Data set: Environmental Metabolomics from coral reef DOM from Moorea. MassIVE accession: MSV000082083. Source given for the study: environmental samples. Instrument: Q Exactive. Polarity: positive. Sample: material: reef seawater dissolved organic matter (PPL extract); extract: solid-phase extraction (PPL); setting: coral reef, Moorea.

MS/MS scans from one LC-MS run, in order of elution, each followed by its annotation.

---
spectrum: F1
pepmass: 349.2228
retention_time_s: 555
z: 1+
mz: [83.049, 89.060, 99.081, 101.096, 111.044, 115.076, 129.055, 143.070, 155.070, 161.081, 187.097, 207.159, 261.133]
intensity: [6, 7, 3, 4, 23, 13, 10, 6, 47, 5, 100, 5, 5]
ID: C17H33O7+; most likely C17H32O7 as [M+H]+. No structure assigned. Estimated probability 0.99.
Annotated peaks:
m/z 261.133 C12H21O6+ loss of C5H12O
m/z 207.159 C10H23O4+
m/z 187.097 C9H15O4+
m/z 161.081 C7H13O4+
m/z 155.070 C8H11O3+
m/z 143.070 C7H11O3+
m/z 129.055 C6H9O3+
m/z 115.076 C6H11O2+
m/z 111.044 C6H7O2+
m/z 89.060 C4H9O2+
m/z 83.049 C5H7O+

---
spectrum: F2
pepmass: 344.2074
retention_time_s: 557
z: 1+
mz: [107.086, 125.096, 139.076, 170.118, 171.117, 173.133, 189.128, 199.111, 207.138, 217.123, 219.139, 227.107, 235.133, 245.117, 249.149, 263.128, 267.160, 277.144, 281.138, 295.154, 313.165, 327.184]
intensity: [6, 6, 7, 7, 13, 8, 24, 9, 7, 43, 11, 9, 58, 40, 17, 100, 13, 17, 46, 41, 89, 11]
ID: The ion is C17H30NO6+. Estimated probability 1.00.
Annotated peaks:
m/z 313.165 C16H25O6+ loss of CH5N
m/z 295.154 C16H23O5+ loss of CH7NO
m/z 281.138 C15H21O5+ loss of C2H9NO
m/z 277.144 C16H21O4+ loss of CH9NO2
m/z 267.160 C15H23O4+ loss of C2H7NO2
m/z 263.128 C15H19O4+ loss of C2H11NO2
m/z 249.149 C15H21O3+ loss of C2H9NO3
m/z 245.117 C15H17O3+ loss of C2H13NO3
m/z 235.133 C14H19O3+
m/z 227.107 C15H15O2+
m/z 219.139 C14H19O2+
m/z 217.123 C14H17O2+
m/z 207.138 C13H19O2+
m/z 199.111 C14H15O+
m/z 189.128 C13H17O+
m/z 173.133 C13H17+
m/z 171.117 C13H15+
m/z 170.118 C9H16NO2+
m/z 139.076 C8H11O2+
m/z 125.096 C8H13O+
m/z 107.086 C8H11+

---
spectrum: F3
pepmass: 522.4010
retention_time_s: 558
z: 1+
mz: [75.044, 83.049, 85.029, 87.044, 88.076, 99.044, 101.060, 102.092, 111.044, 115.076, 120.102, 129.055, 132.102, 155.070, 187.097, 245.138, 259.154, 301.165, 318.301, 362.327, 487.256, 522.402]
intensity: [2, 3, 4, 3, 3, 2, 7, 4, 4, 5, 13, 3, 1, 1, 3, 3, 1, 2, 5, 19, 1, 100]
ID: The ion is C27H56NO8+. Estimated probability 0.96.
Annotated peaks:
m/z 522.402 C27H56NO8+ precursor
m/z 362.327 C20H44NO4+
m/z 318.301 C18H40NO3+
m/z 259.154 C13H23O5+
m/z 245.138 C12H21O5+
m/z 187.097 C9H15O4+
m/z 155.070 C8H11O3+
m/z 132.102 C6H14NO2+
m/z 129.055 C6H9O3+
m/z 120.102 C5H14NO2+
m/z 115.076 C6H11O2+
m/z 111.044 C6H7O2+
m/z 102.092 C5H12NO+
m/z 101.060 C5H9O2+
m/z 99.044 C5H7O2+
m/z 88.076 C4H10NO+
m/z 87.044 C4H7O2+
m/z 85.029 C4H5O2+
m/z 83.049 C5H7O+
m/z 75.044 C3H7O2+

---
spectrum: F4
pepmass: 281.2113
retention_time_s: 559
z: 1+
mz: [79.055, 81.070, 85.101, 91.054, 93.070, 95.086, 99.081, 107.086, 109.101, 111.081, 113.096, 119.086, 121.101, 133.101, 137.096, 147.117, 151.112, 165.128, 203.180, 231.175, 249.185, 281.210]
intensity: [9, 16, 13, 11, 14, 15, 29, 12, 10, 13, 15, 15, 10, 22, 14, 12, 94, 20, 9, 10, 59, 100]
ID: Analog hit: Methyl jasmonate | CCC=CCC1C(=O)CCC1CC(=O)OC | [M+H]+ | delta +56.0626 | +C4H8. Likely C17H28O3, observed as [M+H]+. The link is tentative.
Annotated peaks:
m/z 281.210 C17H29O3+ precursor
m/z 249.185 C16H25O2+ loss of CH4O
m/z 231.175 C16H23O+ loss of CH6O2
m/z 203.180 C15H23+ loss of C2H6O3
m/z 165.128 C11H17O+
m/z 151.112 C10H15O+
m/z 147.117 C11H15+
m/z 133.101 C10H13+
m/z 121.101 C9H13+
m/z 119.086 C9H11+
m/z 113.096 C7H13O+
m/z 111.081 C7H11O+
m/z 109.101 C8H13+
m/z 107.086 C8H11+
m/z 95.086 C7H11+
m/z 93.070 C7H9+
m/z 91.054 C7H7+
m/z 81.070 C6H9+
m/z 79.055 C6H7+

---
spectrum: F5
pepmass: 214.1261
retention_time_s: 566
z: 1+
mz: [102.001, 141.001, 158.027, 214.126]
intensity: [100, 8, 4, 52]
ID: [M+H]+ of C11H19NOS: Octhilinone, CCCCCCCCn1sccc1=O. Estimated probability 0.97.
Annotated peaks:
m/z 214.126 C11H20NOS+ precursor
m/z 102.001 C3H4NOS+
Candidates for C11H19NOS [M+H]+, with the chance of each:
Octhilinone, CCCCCCCCn1sccc1=O (97%)
none of these (3%)

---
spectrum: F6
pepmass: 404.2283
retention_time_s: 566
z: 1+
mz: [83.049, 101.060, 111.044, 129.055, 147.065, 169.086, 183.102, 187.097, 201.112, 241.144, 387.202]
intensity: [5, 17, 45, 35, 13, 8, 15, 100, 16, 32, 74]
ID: C19H34NO8+; most likely C19H30O8 as [M+NH4]+. No structure assigned. Estimated probability 1.00.
Annotated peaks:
m/z 387.202 C19H31O8+ loss of NH3
m/z 241.144 C13H21O4+
m/z 201.112 C10H17O4+
m/z 187.097 C9H15O4+
m/z 183.102 C10H15O3+
m/z 169.086 C9H13O3+
m/z 147.065 C6H11O4+
m/z 129.055 C6H9O3+
m/z 111.044 C6H7O2+
m/z 101.060 C5H9O2+
m/z 83.049 C5H7O+

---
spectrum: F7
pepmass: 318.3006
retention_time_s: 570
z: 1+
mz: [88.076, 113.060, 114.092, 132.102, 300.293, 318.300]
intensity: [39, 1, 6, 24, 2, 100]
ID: The ion is C18H40NO3+. Likely class: Organooxygen compounds. Estimated probability 1.00.
Annotated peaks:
m/z 318.300 C18H40NO3+ precursor
m/z 132.102 C6H14NO2+
m/z 114.092 C6H12NO+
m/z 88.076 C4H10NO+

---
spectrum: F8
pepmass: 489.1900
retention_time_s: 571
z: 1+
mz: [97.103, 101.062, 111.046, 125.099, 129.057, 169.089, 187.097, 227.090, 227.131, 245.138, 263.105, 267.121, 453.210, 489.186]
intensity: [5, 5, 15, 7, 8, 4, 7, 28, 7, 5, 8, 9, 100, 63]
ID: No annotation.
